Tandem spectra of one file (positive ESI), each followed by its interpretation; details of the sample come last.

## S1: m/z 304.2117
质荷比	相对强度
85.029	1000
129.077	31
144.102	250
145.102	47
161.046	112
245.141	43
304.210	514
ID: CAR 8:0;O, C15H29NO5, [M+H]+; acylcarnitine by its class-specific fragments. Eluted at 3.8 min.
Annotated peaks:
85.029 = C4H5O2+
144.102 = C7H14NO2+
304.210 = C15H30NO5+ precursor

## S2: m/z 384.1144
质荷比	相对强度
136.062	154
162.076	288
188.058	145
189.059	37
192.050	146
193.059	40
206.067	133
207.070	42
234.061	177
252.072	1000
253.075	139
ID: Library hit: S-N6-succinyladenosine; C14H17N5O8; [M+H]+; O=C(O)CC(Nc1ncnc2c1ncn2C1OC(CO)C(O)C1O)C(=O)O. Belongs to Nucleosides, nucleotides, and analogues > Purine nucleosides. Eluted at 0.7 min.
Annotated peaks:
136.062 = C5H6N5+ protonated adenine
162.076 = C6H12NO4+
188.058 = C10H8N2O2+•
192.050 = C6H10NO6+
206.067 = C8H8N5O2+
252.072 = C9H10N5O4+ (*n1cnc2c(NC(CC(=O)O)C(=O)O)ncnc21)

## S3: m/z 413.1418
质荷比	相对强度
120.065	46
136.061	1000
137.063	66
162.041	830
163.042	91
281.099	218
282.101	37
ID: C15H20N6O8, seen as [M+H]+. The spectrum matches N6-Threonylcarbamoyladenosine, CC(O)C(NC(=O)Nc1ncnc2c1ncn2C1OC(CO)C(O)C1O)C(=O)O (MSI level 2). Compound class: Nucleosides, nucleotides, and analogues > Purine nucleosides. Eluted at 2.4 min.
Annotated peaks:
120.065 = C4H10NO3+ (*NC(C(=O)O)C(C)O)
136.061 = C5H6N5+ protonated adenine
162.041 = C6H4N5O+
281.099 = C10H13N6O4+ (*n1cnc2c(NC(=O)NC(C(=O)O)C(C)O)ncnc21)

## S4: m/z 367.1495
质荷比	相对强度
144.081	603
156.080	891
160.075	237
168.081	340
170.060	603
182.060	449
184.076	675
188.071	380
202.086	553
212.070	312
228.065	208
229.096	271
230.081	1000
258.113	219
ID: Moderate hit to 1-beta-D-Glucopyranosyl-L-tryptophan, NC(Cc1cn(C2OC(CO)C(O)C(O)C2O)c2ccccc12)C(=O)O; C17H22N2O7 as [M+H]+. The formula is firmer than the structure. Belongs to Nucleosides, nucleotides, and analogues / Nucleoside and nucleotide analogues. Eluted at 0.5 min.
Annotated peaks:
144.081 = C10H10N+
156.080 = C11H10N+
160.075 = C10H10NO+
168.081 = C12H10N+
170.060 = C11H8NO+
182.060 = C12H8NO+
184.076 = C12H10NO+
188.071 = C11H10NO2+
202.086 = C12H12NO2+
229.096 = C13H13N2O2+
230.081 = C13H12NO3+
258.113 = C15H16NO3+

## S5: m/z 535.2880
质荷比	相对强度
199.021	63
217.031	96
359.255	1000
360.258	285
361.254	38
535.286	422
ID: Likely formula C27H44O9 ([M+Na]+, ion C27H44NaO9+). Class: Steroids and steroid derivatives. Eluted at 4.8 min.
Candidates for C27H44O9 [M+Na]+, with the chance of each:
0.09 Pregnanetriol 3a-O-b-glucuronide, CC(O)C1(O)CCC2C3CCC4CC(OC5OC(C(=O)O)C(O)C(O)C5O)CCC4(C)C3CCC21C
0.04 CC(O)C1CCC2C3CC(O)C4CC(OC5OC(C(=O)O)C(O)C(O)C5O)CCC4(C)C3CCC12C
0.87 none of these
Annotated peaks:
199.021 = C6H8NaO6+
217.031 = C6H10NaO7+
359.255 = C21H36NaO3+
535.286 = C27H44NaO9+ precursor

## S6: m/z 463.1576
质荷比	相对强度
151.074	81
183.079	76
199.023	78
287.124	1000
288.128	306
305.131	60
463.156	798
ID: Likely formula C21H28O10 ([M+Na]+, ion C21H28NaO10+). Class: Organooxygen compounds. Another ion of the same compound would help confirm this. Eluted at 3.8 min.
Annotated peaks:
199.023 = C8H7O6+
287.124 = C15H20NaO4+
463.156 = C21H28NaO10+ precursor

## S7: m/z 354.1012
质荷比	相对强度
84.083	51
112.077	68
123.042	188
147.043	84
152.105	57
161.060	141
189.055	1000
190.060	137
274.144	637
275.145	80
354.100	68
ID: Likely formula C16H19NO6S ([M+H]+, ion C16H20NO6S+). Eluted at 4.1 min.
Candidates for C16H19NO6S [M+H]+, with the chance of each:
0.08 O=C(C=CC=Cc1ccc(O)c(OS(=O)(=O)O)c1)N1CCCCC1 (in silico)
0.07 O=C(C=CC=Cc1ccc(OS(=O)(=O)O)c(O)c1)N1CCCCC1 (in silico)
0.85 none of these
Annotated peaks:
147.043 = C9H7O2+
161.060 = C10H9O2+
189.055 = C11H9O3+
274.144 = C16H20NO3+ loss of SO3
354.100 = C16H20NO6S+ precursor

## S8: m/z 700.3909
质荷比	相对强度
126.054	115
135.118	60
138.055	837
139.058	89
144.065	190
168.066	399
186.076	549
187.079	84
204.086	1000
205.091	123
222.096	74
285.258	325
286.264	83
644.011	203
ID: Likely formula C35H57NO13 ([M+H]+, ion C35H58NO13+). Class: Steroids and steroid derivatives. Eluted at 4.3 min.
Annotated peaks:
126.054 = C6H8NO2+
138.055 = C7H8NO2+
144.065 = C6H10NO3+
168.066 = C8H10NO3+
186.076 = C8H12NO4+
204.086 = C8H14NO5+
285.258 = C21H33+

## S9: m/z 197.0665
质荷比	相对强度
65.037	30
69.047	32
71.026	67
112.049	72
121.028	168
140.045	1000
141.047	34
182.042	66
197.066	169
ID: [M+H]+, C7H8N4O3, c1(=O)c2c([nH]c(=O)n1C)[nH]c(=O)n2C, 1,7-dimethyluric acid [level 2]. Class: Organoheterocyclic compounds > Imidazopyrimidines. Eluted at 0.9 min.
Annotated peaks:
112.049 = C4H6N3O+ loss of C3H3NO2
140.045 = C5H6N3O2+ loss of C2H3NO
197.066 = C7H9N4O3+ precursor

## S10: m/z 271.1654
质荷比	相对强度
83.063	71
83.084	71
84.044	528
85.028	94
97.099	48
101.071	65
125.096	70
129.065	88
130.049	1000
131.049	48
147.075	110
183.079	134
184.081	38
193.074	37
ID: Likely formula C13H22N2O4 ([M+H]+, ion C13H23N2O4+). Class: Carboxylic acids and derivatives. Eluted at 3.6 min.
Annotated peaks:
84.044 = C4H6NO+
85.028 = C4H5O2+
101.071 = C4H9N2O+
125.096 = C8H13O+
129.065 = C5H9N2O2+
130.049 = C5H8NO3+
131.049 = C9H7O+

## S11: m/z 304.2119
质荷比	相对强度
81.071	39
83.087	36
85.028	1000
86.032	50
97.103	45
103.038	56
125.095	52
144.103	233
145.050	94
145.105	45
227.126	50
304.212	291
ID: [M+H]+ of CAR 8:0;O, C15H29NO5 (rule-based lipid annotation). Eluted at 3.3 min.
Annotated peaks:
85.028 = C4H5O2+
103.038 = C4H7O3+
145.050 = C6H9O4+
304.212 = C15H30NO5+ precursor

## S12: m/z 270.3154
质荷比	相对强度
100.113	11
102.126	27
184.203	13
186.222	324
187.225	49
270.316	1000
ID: Composition C18H40N+; not identified further. Class: Organonitrogen compounds. Eluted at 6.2 min.
Annotated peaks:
186.222 = C12H28N+ loss of C6H12
270.316 = C18H40N+ precursor

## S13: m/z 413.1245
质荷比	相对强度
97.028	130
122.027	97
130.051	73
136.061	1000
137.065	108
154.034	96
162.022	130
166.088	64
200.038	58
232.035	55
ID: Likely formula C15H20N6O6S ([M+H]+, ion C15H21N6O6S+). Class: 5'-deoxyribonucleosides. Eluted at 0.5 min.
Candidates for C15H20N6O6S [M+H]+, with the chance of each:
0.22 CC(=O)NC(CSCC1OC(n2cnc3c(N)ncnc32)C(O)C1O)C(=O)O (in silico)
0.78 none of these
Annotated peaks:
97.028 = C5H5O2+
122.027 = C3H8NO2S+
136.061 = C5H6N5+
154.034 = C3H8NO6+
162.022 = C5H8NO3S+
200.038 = C8H10NO3S+

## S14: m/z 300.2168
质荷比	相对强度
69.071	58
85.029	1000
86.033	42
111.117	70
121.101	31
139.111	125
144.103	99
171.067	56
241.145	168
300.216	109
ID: [M+H]+ of CAR 9:1, C16H29NO4 (rule-based lipid annotation). Eluted at 4.0 min.
Annotated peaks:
85.029 = C4H5O2+
111.117 = C8H15+
139.111 = C9H15O+
300.216 = C16H30NO4+ precursor

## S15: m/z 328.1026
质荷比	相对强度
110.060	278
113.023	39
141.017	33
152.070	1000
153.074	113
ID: [M+H]+ of C14H17NO8: Acetaminophen glucuronide, CC(=O)Nc1ccc(OC2OC(C(=O)O)C(O)C(O)C2O)cc1, or an isomer much like it. Class: Organooxygen compounds. Eluted at 0.5 min.
Candidates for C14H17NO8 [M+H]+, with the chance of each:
0.45 Acetaminophen glucuronide, CC(=O)Nc1ccc(OC2OC(C(=O)O)C(O)C(O)C2O)cc1
0.55 none of these
Annotated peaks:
110.060 = C6H8NO+
152.070 = C8H10NO2+

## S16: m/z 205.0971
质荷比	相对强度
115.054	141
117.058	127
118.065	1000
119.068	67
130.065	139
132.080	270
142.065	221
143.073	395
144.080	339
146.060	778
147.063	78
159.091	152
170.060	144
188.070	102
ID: [M+H]+ of Tryptophan (C11H12N2O2); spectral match. NC(Cc1c[nH]c2ccccc12)C(=O)O. Compound class: Organoheterocyclic compounds > Indoles and derivatives. Eluted at 1.0 min.
Annotated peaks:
115.054 = C9H7+ loss of C2H6N2O2
117.058 = C8H7N+•
118.065 = C8H8N+ (*c1c[nH]c2ccccc12)
130.065 = C9H8N+ indolylmethyl (quinolinium)
132.080 = C9H10N+ (*Cc1c[nH]c2ccccc12)
142.065 = C10H8N+ loss of CH5NO2
143.073 = C10H9N+•
144.080 = C10H10N+ loss of CH3NO2
146.060 = C9H8NO+ loss of C2H5NO
159.091 = C10H11N2+ tryptophan immonium
170.060 = C11H8NO+ loss of H2O + NH3
188.070 = C11H10NO2+ loss of NH3

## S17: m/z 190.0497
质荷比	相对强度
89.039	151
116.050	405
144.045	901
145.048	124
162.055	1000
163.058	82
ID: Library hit: Kynurenic acid; C10H7NO3; [M+H]+; O=C(O)c1cc(O)c2ccccc2n1. Belongs to Quinolines and derivatives. Eluted at 1.4 min.
Annotated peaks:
89.039 = C7H5+
116.050 = C8H6N+ loss of C2H2O3
144.045 = C9H6NO+ loss of CH2O2
162.055 = C9H8NO2+ loss of CO

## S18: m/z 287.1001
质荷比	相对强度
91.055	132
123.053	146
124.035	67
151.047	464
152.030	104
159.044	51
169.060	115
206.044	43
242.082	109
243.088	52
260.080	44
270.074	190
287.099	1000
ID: Phenylacetylglutamine, NC(=O)CCC(NC(=O)Cc1ccccc1)C(=O)O; C13H16N2O4, [M+Na]+. No standard was run. Class: Carboxylic acids and derivatives. Eluted at 2.1 min.
Candidates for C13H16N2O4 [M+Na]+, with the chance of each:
0.93 Phenylacetylglutamine, NC(=O)CCC(NC(=O)Cc1ccccc1)C(=O)O
0.07 none of these
Annotated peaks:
91.055 = C7H7+ benzyl/tropylium
123.053 = C4H8N2NaO+
151.047 = C5H8N2NaO2+
159.044 = C10H7O2+
169.060 = C7H9N2O3+
206.044 = C10H8NO4+ loss of C3H8NNa
270.074 = C13H13NNaO4+ loss of NH3
287.099 = C13H16N2NaO4+ precursor

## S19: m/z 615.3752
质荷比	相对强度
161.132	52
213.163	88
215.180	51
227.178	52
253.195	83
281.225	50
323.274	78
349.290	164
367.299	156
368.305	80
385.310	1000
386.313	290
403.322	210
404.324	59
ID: Likely formula C32H54O11 ([M+H]+, ion C32H55O11+). Class: Steroids and steroid derivatives. Eluted at 4.7 min.
Annotated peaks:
161.132 = C12H17+
213.163 = C16H21+
215.180 = C16H23+
227.178 = C17H23+
253.195 = C19H25+
281.225 = C21H29+
323.274 = C24H35+
385.310 = C26H41O2+

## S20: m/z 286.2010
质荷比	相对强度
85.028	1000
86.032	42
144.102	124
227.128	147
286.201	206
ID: Composition C15H28NO4+; not identified further. Class: Fatty Acyls. Eluted at 3.7 min.
Annotated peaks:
85.028 = C4H5O2+
144.102 = C7H14NO2+
227.128 = C12H19O4+ loss of C3H9N
286.201 = C15H28NO4+ precursor

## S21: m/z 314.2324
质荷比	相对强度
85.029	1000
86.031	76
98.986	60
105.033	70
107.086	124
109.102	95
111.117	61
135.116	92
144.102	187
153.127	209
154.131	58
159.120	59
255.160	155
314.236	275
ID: Level 3: CAR 10:1 | C17H31NO4 | [M+H]+. Eluted at 4.4 min.
Annotated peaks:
85.029 = C4H5O2+
105.033 = C7H5O+
107.086 = C8H11+
109.102 = C8H13+
111.117 = C8H15+
135.116 = C10H15+
144.102 = C7H14NO2+
153.127 = C10H17O+
314.236 = C17H32NO4+ precursor

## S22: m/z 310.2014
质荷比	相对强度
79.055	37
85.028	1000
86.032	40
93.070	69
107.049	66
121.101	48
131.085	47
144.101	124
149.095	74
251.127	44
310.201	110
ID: Level 3: CAR 10:3 | C17H27NO4 | [M+H]+. Eluted at 4.1 min.
Annotated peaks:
85.028 = C4H5O2+
93.070 = C7H9+
107.049 = C7H7O+
121.101 = C9H13+
131.085 = C10H11+
144.101 = C7H14NO2+
149.095 = C10H13O+
251.127 = C14H19O4+ loss of C3H9N
310.201 = C17H28NO4+ precursor

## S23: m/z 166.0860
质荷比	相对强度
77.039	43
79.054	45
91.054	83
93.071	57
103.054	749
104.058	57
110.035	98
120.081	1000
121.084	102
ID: C9H11NO2, seen as [M+H]+. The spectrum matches Phenylalanine, NC(Cc1ccccc1)C(=O)O (MSI level 2). Belongs to Organic acids and derivatives > Carboxylic acids and derivatives. Eluted at 0.5 min.
Annotated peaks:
79.054 = C6H7+ (*c1ccccc1)
91.054 = C7H7+ benzyl/tropylium
93.071 = C7H9+ (*Cc1ccccc1)
103.054 = C8H7+ loss of CH5NO2
120.081 = C8H10N+ phenylalanine immonium

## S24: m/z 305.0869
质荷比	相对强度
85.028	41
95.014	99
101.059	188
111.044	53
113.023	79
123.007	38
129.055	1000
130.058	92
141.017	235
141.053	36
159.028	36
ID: Likely formula C12H16O9 ([M+H]+, ion C12H17O9+). Class: Organooxygen compounds. Eluted at 0.8 min.
Candidates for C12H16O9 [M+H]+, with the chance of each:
0.16 CC1=C(OC2OC(C(=O)O)C(O)C(O)C2O)C(=O)C(C)O1 (in silico)
0.84 none of these
Annotated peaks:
85.028 = C4H5O2+
101.059 = C5H9O2+
111.044 = C6H7O2+
113.023 = C5H5O3+
129.055 = C6H9O3+
141.017 = C6H5O4+

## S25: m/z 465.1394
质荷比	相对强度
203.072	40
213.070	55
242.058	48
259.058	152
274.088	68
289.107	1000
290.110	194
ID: Unassigned. Eluted at 3.2 min.

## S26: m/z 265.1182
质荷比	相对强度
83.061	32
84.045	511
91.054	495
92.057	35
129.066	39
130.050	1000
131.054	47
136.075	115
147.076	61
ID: Level 2: Phenylacetylglutamine | C13H16N2O4 | [M+H]+ | NC(=O)CCC(NC(=O)Cc1ccccc1)C(=O)O. Belongs to Organic acids and derivatives / Carboxylic acids and derivatives. Eluted at 2.1 min.
Annotated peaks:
84.045 = C4H6NO+
91.054 = C7H7+ benzyl/tropylium
129.066 = C5H9N2O2+
130.050 = C5H8NO3+ (*C(CCC(N)=O)C(=O)O)
136.075 = C8H10NO+ (*NC(=O)Cc1ccccc1)
147.076 = C5H11N2O3+ (*NC(CCC(N)=O)C(=O)O)

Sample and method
Sample origin: Homo sapiens
MS platform: maXis
Sample metadata: method: C18 RP-UHPLC, positive, Bruker maXis Impact; treatment: before probiotic supplement; material: urine; clinical group: pregnant
Title: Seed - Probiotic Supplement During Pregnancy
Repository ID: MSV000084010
